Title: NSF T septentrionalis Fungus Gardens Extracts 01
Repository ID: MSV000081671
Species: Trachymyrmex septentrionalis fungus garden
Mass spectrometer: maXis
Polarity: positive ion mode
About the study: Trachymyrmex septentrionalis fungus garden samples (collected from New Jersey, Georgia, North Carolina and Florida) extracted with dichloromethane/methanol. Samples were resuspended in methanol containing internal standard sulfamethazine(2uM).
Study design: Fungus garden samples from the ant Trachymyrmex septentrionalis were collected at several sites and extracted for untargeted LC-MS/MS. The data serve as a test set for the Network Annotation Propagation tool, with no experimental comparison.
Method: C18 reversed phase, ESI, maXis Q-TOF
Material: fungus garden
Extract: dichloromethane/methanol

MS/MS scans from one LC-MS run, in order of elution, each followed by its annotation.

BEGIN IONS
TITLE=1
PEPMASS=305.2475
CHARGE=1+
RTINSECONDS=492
259.242 999 C19H31+ (CH2O2 lost)
203.179 411 C15H23+ (C5H10O2 lost)
260.247 219
177.164 165 C13H21+ (C7H12O2 lost)
189.165 137
175.148 87 C13H19+ (C7H14O2 lost)
287.237 56 C20H31O+ (H2O lost)
204.183 55
217.195 53 C16H25+ (C4H8O2 lost)
269.225 46
END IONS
Likely formula C20H32O2 ([M+H]+, ion C20H33O2+). Confidence 0.98.
Possible structures for C20H32O2 [M+H]+ (probability): 8(14)-Abietenic acid, CC(C)C1C=C2CCC3C(C)(C(=O)O)CCCC3(C)C2CC1 0.31 | Dihydroisopimaric acid, CCC1(C)CCC2C(=CCC3C(C)(C(=O)O)CCCC23C)C1 0.09 | C=CC(C)CCC1(C)C(C)CCC2C3(C)CCCC21OC3=O 0.03 | not listed 0.57

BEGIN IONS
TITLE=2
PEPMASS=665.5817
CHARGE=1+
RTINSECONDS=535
351.301 999 C21H39N2O2+
369.311 718 C21H41N2O3+
352.289 474
333.290 380 C21H37N2O+
343.207 370
387.324 350
665.584 232 C40H77N2O5+ (precursor)
370.317 228
388.329 206
411.358 148 C24H47N2O3+
END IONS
Likely formula C40H76N2O5 ([M+H]+, ion C40H77N2O5+). Likely class: Carboxylic acids and derivatives. Confidence 0.93.
Possible structures for C40H76N2O5 [M+H]+ (probability): CCCCCCCCCCCCCC(CC(=O)NC(CCCN)C(=O)O)OC(=O)CCCCCCCCCC1CC1CCCCCC 0.21 | CCCCCCCCCC=CCCCCCCCC(=O)OC(CCCCCCCC)CCCCCCC(=O)NC(CCCN)C(=O)O 0.18 | not listed 0.61

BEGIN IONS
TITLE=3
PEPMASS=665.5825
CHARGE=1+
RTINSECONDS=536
369.311 999 C21H41N2O3+
351.300 956 C21H39N2O2+
343.206 840
352.289 547
344.208 523
333.288 477 C21H37N2O+
387.322 411 C21H43N2O4+
370.310 217
411.355 214
237.224 164
END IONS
Likely formula C40H76N2O5 ([M+H]+, ion C40H77N2O5+). Likely class: Carboxylic acids and derivatives. Confidence 0.92.
Possible structures for C40H76N2O5 [M+H]+ (probability): CCCCCCCCCCCCCC(CC(=O)NC(CCCN)C(=O)O)OC(=O)CCCCCCCCCC1CC1CCCCCC 0.21 | CCCCCCCCCC=CCCCCCCCC(=O)OC(CCCCCCCC)CCCCCCC(=O)NC(CCCN)C(=O)O 0.18 | not listed 0.61

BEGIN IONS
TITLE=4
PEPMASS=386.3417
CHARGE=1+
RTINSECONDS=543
386.341 999 C26H44NO+ (precursor)
304.264 290 C20H34NO+ (C6H10 lost)
305.266 36
259.238 10
384.332 9
189.162 6
218.153 6
END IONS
Likely formula C26H43NO ([M+H]+, ion C26H44NO+). Confidence 0.95.
Possible structures for C26H43NO [M+H]+ (probability): CC1CCC2C(CCC3C2CCC2(C)C(C(=O)NC4CCCCC4)CCC32)C1 0.05 | CCC1(C)CC=C2C(CCC3C(C)(C(=O)NC4CCCCC4)CCCC23C)C1 (in silico) 0.05 | C=C1CCC2C(CC)(CCC3C(C)(C(=O)NC4CCCCC4)CCCC23C)C1 0.03 | not listed 0.87

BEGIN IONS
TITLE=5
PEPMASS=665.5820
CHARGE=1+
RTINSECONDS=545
351.300 999 C21H39N2O2+
369.310 641 C21H41N2O3+
352.290 368
411.356 221 C24H47N2O3+
333.289 216 C21H37N2O+
665.583 206 C40H77N2O5+ (precursor)
237.220 196
387.320 153 C21H43N2O4+
370.311 150
353.291 88
END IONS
Likely formula C40H76N2O5 ([M+H]+, ion C40H77N2O5+). Likely class: Carboxylic acids and derivatives. Confidence 0.96.
Possible structures for C40H76N2O5 [M+H]+ (probability): CCCCCCCCCCCCCC(CC(=O)NC(CCCN)C(=O)O)OC(=O)CCCCCCCCCC1CC1CCCCCC 0.21 | CCCCCCCCCC=CCCCCCCCC(=O)OC(CCCCCCCC)CCCCCCC(=O)NC(CCCN)C(=O)O 0.18 | not listed 0.61

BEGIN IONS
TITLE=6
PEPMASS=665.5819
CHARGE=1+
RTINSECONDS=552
369.311 999 C21H41N2O3+
351.301 924 C21H39N2O2+
352.287 671 C24H36N2+•
333.289 365 C21H37N2O+
665.582 296 C40H77N2O5+ (precursor)
237.220 251
411.359 247 C24H47N2O3+
387.321 177 C21H43N2O4+
370.311 165
338.343 149 C22H44NO+
END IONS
Likely formula C40H76N2O5 ([M+H]+, ion C40H77N2O5+). Likely class: Carboxylic acids and derivatives. Confidence 0.96.
Possible structures for C40H76N2O5 [M+H]+ (probability): CCCCCCCCCCCCCC(CC(=O)NC(CCCN)C(=O)O)OC(=O)CCCCCCCCCC1CC1CCCCCC 0.21 | CCCCCCCCCC=CCCCCCCCC(=O)OC(CCCCCCCC)CCCCCCC(=O)NC(CCCN)C(=O)O 0.18 | not listed 0.61

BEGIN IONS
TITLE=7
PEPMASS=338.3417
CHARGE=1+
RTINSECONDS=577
338.341 999 C22H44NO+ (precursor)
256.262 694 C16H34NO+ (C6H10 lost)
257.270 107
167.993 50
284.297 22
270.272 14
203.187 14
END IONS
Likely formula C22H43NO ([M+H]+, ion C22H44NO+). Confidence 0.90.
Possible structures for C22H43NO [M+H]+ (probability): N-cyclohexylhexadecanamide, CCCCCCCCCCCCCCCC(=O)NC1CCCCC1 0.34 | not listed 0.66

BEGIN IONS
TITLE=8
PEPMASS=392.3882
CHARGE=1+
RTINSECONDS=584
392.388 999 C26H50NO+ (precursor)
310.310 201 C20H40NO+ (C6H10 lost)
275.273 77 C20H35+ (C6H15NO lost)
293.283 56 C20H37O+ (C6H13N lost)
311.314 34
212.200 30
238.216 26 C15H28NO+ (C11H22 lost)
390.378 24
205.196 24
226.213 22
END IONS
Likely formula C26H49NO ([M+H]+, ion C26H50NO+). Confidence 0.94.

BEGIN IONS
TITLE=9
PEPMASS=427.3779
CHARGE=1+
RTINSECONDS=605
203.128 999 C10H19O4+
185.117 766 C10H17O3+
186.119 270
191.109 148
424.371 92
393.307 83
366.366 80
341.325 79
204.130 78
243.101 73
END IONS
Likely formula C26H50O4 ([M+H]+, ion C26H51O4+). Likely class: Fatty Acyls. Confidence 0.91.
Possible structures for C26H50O4 [M+H]+ (probability): Dioctyl sebacate, CCCCCCCCOC(=O)CCCCCCCCC(=O)OCCCCCCCC 0.31 | 10-O-octan-2-yl 1-O-octyl decanedioate, CCCCCCCCOC(=O)CCCCCCCCC(=O)OC(C)CCCCCC 0.03 | not listed 0.66

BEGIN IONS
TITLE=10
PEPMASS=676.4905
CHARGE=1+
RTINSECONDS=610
535.471 999 C34H63O4+ (C2H8NO4P lost)
536.475 293
299.256 106 C18H35O3+
537.484 77
173.133 75 C13H17+
268.265 63
285.241 50
565.344 36
327.080 35
237.222 34
END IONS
PE 31:1, C36H70NO8P, [M+H]+; phosphatidylethanolamine by its class-specific fragments.

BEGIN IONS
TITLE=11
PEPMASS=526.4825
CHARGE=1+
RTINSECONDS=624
270.242 999 C16H32NO2+
284.258 779 C17H34NO2+
256.226 574 C15H30NO2+
430.223 292
271.245 170
402.227 154
285.261 125
298.274 86 C18H36NO2+
288.253 65 C16H34NO3+
257.230 56
END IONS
The ion is C32H64NO4+. Confidence 1.00.

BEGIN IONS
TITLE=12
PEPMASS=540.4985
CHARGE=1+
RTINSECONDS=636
270.241 999 C16H32NO2+
298.274 641 C18H36NO2+
284.257 366 C17H34NO2+
299.275 209
271.248 159
282.279 148 C18H36NO+
301.057 123
346.977 96
299.065 83
285.265 70
END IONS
The ion is C33H66NO4+. Confidence 0.98.

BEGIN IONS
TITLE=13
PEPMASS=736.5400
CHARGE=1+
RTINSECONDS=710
719.517 999 C44H73NaO4P+ (NH3 lost)
720.518 268
593.375 260 C35H55NaO4P+ (C9H21N lost)
579.358 175 C34H53NaO4P+ (C10H23N lost)
721.522 142
453.221 74
594.376 62
581.365 44
467.231 37
215.172 27
END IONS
Level 4: C44H76NO4P | [M+Na]+.

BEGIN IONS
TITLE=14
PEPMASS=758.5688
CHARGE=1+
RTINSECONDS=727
617.547 999 C40H73O4+ (C2H8NO4P lost)
195.002 596
603.533 561 C39H71O4+ (C3H10NO4P lost)
618.553 503
563.502 258 C36H67O4+ (C6H14NO4P lost)
619.554 194
604.535 181
184.074 157
265.248 89
589.516 85 C38H69O4+ (C4H12NO4P lost)
END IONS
The ion is C42H81NO8P+. Likely class: Glycerophospholipids. Confidence 0.97.

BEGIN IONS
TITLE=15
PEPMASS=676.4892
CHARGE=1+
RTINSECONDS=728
535.472 999 C34H63O4+ (C2H8NO4P lost)
536.496 566
537.494 132
251.232 92
284.261 78
531.451 55 C31H64O4P+ (C5H7NO4 lost)
532.438 54
226.953 54
233.218 44
510.458 43
END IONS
Fragments are those of a phosphatidylethanolamine. Mass fits PE 31:1, C36H70NO8P, as [M+H]+.
